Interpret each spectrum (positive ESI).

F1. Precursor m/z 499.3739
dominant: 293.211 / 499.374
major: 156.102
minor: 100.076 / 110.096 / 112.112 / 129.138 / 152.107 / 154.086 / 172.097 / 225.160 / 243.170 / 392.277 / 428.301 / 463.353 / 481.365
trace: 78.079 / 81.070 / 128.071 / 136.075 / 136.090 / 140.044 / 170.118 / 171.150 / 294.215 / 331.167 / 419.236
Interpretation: Composition C27H51N2O6+; not identified further. Class: Fatty Acyls. Confidence 0.95. Retention time: 4.2 min.
Peaks: 100.076: C5H10NO+; 110.096: C7H12N+; 112.112: C7H14N+; 128.071: C6H10NO2+; 129.138: C7H17N2+; 136.075: C8H10NO+; 152.107: C9H14NO+; 154.086: C8H12NO2+; 156.102: C8H14NO2+; 170.118: C9H16NO2+; 171.150: C9H19N2O+; 172.097: C8H14NO3+; 225.160: C12H21N2O2+; 243.170: C12H23N2O3+; 293.211: C18H29O3+; 428.301: C23H42NO6+; 463.353: C27H47N2O4+; 499.374: C27H51N2O6+ precursor

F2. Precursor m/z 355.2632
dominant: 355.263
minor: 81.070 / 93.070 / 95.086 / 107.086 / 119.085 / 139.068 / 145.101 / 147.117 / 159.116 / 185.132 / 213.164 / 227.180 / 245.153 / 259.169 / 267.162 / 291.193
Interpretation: Likely formula C24H38O4 ([M+H-2H2O]+, ion C24H35O2+). Class: Steroids and steroid derivatives. Confidence 0.91. Retention time: 4.9 min.
Peaks: 81.070: C6H9+; 93.070: C7H9+; 95.086: C7H11+; 107.086: C8H11+; 119.085: C9H11+; 145.101: C11H13+; 147.117: C11H15+; 159.116: C12H15+; 185.132: C14H17+; 213.164: C16H21+; 227.180: C17H23+; 245.153: C16H21O2+; 259.169: C17H23O2+; 355.263: C24H35O2+ precursor
Possible structures for C24H38O4 [M+H-2H2O]+ (probability): Apocholic acid, CC(CCC(=O)O)C1CCC2=C3CCC4CC(O)CCC4(C)C3CC(O)C21C, p=30%; CC(CCC(=O)O)C1CCC2C3C(O)CC4CCC=CC4(C)C3CC(O)C12C, p=11%; other, p=59%

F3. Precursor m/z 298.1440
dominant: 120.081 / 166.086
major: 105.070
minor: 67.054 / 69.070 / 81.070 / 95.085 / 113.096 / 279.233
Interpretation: Likely formula C18H19NO3 ([M+H]+, ion C18H20NO3+). Class: Carboxylic acids and derivatives. Confidence 0.96. Retention time: 4.6 min.
Peaks: 67.054: C5H7+; 69.070: C5H9+; 81.070: C6H9+; 95.085: C7H11+; 105.070: C8H9+; 113.096: C7H13O+; 120.081: C8H10N+; 166.086: C9H12NO2+

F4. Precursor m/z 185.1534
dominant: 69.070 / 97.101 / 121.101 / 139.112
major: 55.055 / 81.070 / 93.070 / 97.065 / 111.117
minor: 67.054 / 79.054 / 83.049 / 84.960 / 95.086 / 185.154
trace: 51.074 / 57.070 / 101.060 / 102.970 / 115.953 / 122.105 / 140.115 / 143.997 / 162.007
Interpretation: Composition C11H21O2+; not identified further. Class: Fatty Acyls. Confidence 1.00. Retention time: 4.9 min.
Peaks: 55.055: C4H7+; 57.070: C4H9+; 67.054: C5H7+; 69.070: C5H9+; 79.054: C6H7+; 81.070: C6H9+; 83.049: C5H7O+; 93.070: C7H9+; 95.086: C7H11+; 97.065: C6H9O+; 97.101: C7H13+; 101.060: C5H9O2+; 111.117: C8H15+; 121.101: C9H13+; 139.112: C9H15O+; 185.154: C11H21O2+ precursor

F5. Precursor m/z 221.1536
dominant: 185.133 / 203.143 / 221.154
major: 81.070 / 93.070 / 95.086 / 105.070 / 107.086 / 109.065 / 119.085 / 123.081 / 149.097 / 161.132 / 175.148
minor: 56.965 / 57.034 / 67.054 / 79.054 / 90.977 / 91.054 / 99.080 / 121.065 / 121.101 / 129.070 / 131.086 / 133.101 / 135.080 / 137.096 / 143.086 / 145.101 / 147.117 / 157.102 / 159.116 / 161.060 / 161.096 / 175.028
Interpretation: Composition C14H21O2+; not identified further. Confidence 0.99. Retention time: 3.8 min.
Peaks: 57.034: C3H5O+; 67.054: C5H7+; 79.054: C6H7+; 81.070: C6H9+; 91.054: C7H7+; 93.070: C7H9+; 95.086: C7H11+; 99.080: C6H11O+; 105.070: C8H9+; 107.086: C8H11+; 109.065: C7H9O+; 119.085: C9H11+; 121.065: C8H9O+; 121.101: C9H13+; 123.081: C8H11O+; 131.086: C10H11+; 133.101: C10H13+; 135.080: C9H11O+; 137.096: C9H13O+; 143.086: C11H11+; 145.101: C11H13+; 147.117: C11H15+; 149.097: C10H13O+; 157.102: C12H13+; 159.116: C12H15+; 161.096: C11H13O+; 161.132: C12H17+; 175.148: C13H19+; 185.133: C14H17+; 203.143: C14H19O+; 221.154: C14H21O2+ precursor

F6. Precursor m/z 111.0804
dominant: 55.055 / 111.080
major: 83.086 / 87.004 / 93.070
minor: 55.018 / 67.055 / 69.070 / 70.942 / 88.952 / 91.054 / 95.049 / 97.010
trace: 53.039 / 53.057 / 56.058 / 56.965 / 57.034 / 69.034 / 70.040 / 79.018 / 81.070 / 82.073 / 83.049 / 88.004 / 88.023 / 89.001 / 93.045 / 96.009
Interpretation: Composition C7H11O+; not identified further. Confidence 0.98. Retention time: 4.0 min.
Peaks: 53.039: C4H5+; 55.018: C3H3O+; 55.055: C4H7+; 57.034: C3H5O+; 67.055: C5H7+; 69.034: C4H5O+; 69.070: C5H9+; 83.049: C5H7O+; 83.086: C6H11+; 93.070: C7H9+; 95.049: C6H7O+; 111.080: C7H11O+ precursor

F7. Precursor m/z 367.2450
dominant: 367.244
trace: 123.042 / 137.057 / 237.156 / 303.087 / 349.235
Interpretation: [M+Na]+ of C19H36O5: bempedoic acid, CC(C)(CCCCCC(O)CCCCCC(C)(C)C(=O)O)C(=O)O, or an isomer much like it. Confidence 0.95. Retention time: 4.5 min.
Peaks: 123.042: C5H8NaO2+; 137.057: C6H10NaO2+; 349.235: C19H34NaO4+; 367.244: C19H36NaO5+ precursor
Possible structures for C19H36O5 [M+Na]+ (probability): bempedoic acid, CC(C)(CCCCCC(O)CCCCCC(C)(C)C(=O)O)C(=O)O, p=95%; other, p=5%

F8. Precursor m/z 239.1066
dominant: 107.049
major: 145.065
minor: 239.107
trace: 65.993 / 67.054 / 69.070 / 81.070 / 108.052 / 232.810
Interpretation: Composition C16H15O2+; not identified further. Confidence 1.00. Retention time: 3.8 min.
Peaks: 107.049: C7H7O+; 145.065: C10H9O+; 239.107: C16H15O2+ precursor

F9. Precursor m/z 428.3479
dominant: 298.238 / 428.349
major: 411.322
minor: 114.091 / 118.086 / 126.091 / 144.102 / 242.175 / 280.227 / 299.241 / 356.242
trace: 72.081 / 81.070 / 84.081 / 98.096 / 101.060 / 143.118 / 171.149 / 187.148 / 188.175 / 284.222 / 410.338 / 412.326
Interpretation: Ion formula probably C23H46N3O4+. Confidence 0.82. Retention time: 4.0 min.
Peaks: 114.091: C6H12NO+; 118.086: C5H12NO2+; 126.091: C7H12NO+; 143.118: C7H15N2O+; 144.102: C7H14NO2+; 188.175: C9H22N3O+; 242.175: C13H24NO3+; 280.227: C17H30NO2+; 298.238: C17H32NO3+; 410.338: C23H44N3O3+; 411.322: C23H43N2O4+; 428.349: C23H46N3O4+ precursor
Possible structures for C23H45N3O4 [M+H]+ (probability): CC(=O)NCCCCNCCCNC(=O)CCCCCCCCCCCCC(=O)O (in silico), p=18%; other, p=82%

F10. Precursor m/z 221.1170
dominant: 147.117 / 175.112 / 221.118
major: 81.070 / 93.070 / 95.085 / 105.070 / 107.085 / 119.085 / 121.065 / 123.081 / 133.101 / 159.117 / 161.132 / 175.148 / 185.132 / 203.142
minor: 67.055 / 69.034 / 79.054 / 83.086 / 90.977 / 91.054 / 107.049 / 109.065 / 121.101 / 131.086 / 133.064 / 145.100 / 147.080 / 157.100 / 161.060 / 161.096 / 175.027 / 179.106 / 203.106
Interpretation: Likely formula C13H16O3 ([M+H]+, ion C13H17O3+). Confidence 0.77. Retention time: 3.9 min.
Peaks: 67.055: C5H7+; 69.034: C4H5O+; 79.054: C6H7+; 81.070: C6H9+; 83.086: C6H11+; 91.054: C7H7+; 93.070: C7H9+; 95.085: C7H11+; 105.070: C8H9+; 107.049: C7H7O+; 107.085: C8H11+; 109.065: C7H9O+; 119.085: C9H11+; 121.065: C8H9O+; 121.101: C9H13+; 123.081: C8H11O+; 131.086: C10H11+; 133.064: C9H9O+; 133.101: C10H13+; 147.080: C10H11O+; 147.117: C11H15+; 157.100: C12H13+; 159.117: C12H15+; 161.060: C10H9O2+; 161.096: C11H13O+; 175.112: C12H15O+; 179.106: C11H15O2+; 203.106: C13H15O2+; 221.118: C13H17O3+ precursor

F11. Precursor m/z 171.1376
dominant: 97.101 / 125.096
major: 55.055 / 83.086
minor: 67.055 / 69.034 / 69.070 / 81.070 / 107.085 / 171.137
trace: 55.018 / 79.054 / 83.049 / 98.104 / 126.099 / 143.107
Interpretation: Composition C10H19O2+; not identified further. Confidence 1.00. Retention time: 4.5 min.
Peaks: 55.055: C4H7+; 67.055: C5H7+; 69.034: C4H5O+; 69.070: C5H9+; 79.054: C6H7+; 81.070: C6H9+; 83.086: C6H11+; 97.101: C7H13+; 107.085: C8H11+; 125.096: C8H13O+; 171.137: C10H19O2+ precursor

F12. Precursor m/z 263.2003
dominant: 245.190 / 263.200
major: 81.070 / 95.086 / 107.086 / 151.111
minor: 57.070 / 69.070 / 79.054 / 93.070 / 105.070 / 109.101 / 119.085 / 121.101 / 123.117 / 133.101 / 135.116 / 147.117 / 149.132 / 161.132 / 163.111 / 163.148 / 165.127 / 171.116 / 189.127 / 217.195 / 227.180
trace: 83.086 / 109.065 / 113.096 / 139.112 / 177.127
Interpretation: Composition C17H27O2+; not identified further. Confidence 1.00. Retention time: 4.6 min.
Peaks: 57.070: C4H9+; 69.070: C5H9+; 79.054: C6H7+; 81.070: C6H9+; 83.086: C6H11+; 93.070: C7H9+; 95.086: C7H11+; 105.070: C8H9+; 107.086: C8H11+; 109.065: C7H9O+; 109.101: C8H13+; 113.096: C7H13O+; 119.085: C9H11+; 121.101: C9H13+; 123.117: C9H15+; 133.101: C10H13+; 135.116: C10H15+; 139.112: C9H15O+; 147.117: C11H15+; 149.132: C11H17+; 151.111: C10H15O+; 161.132: C12H17+; 163.111: C11H15O+; 163.148: C12H19+; 165.127: C11H17O+; 177.127: C12H17O+; 189.127: C13H17O+; 217.195: C16H25+; 227.180: C17H23+; 245.190: C17H25O+; 263.200: C17H27O2+ precursor

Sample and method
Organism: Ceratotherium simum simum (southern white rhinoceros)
MS platform: Q Exactive
Sample: extract: methanol-water (1:1); setting: zoo; material: feces; health: healthy; latitude and longitude as deposited: 32.88 N, 117.23 W; method: C18 reverse phase, positive ESI, Q Exactive; sex: female
Study: SD Zoo - Rhino fecal samples 2019
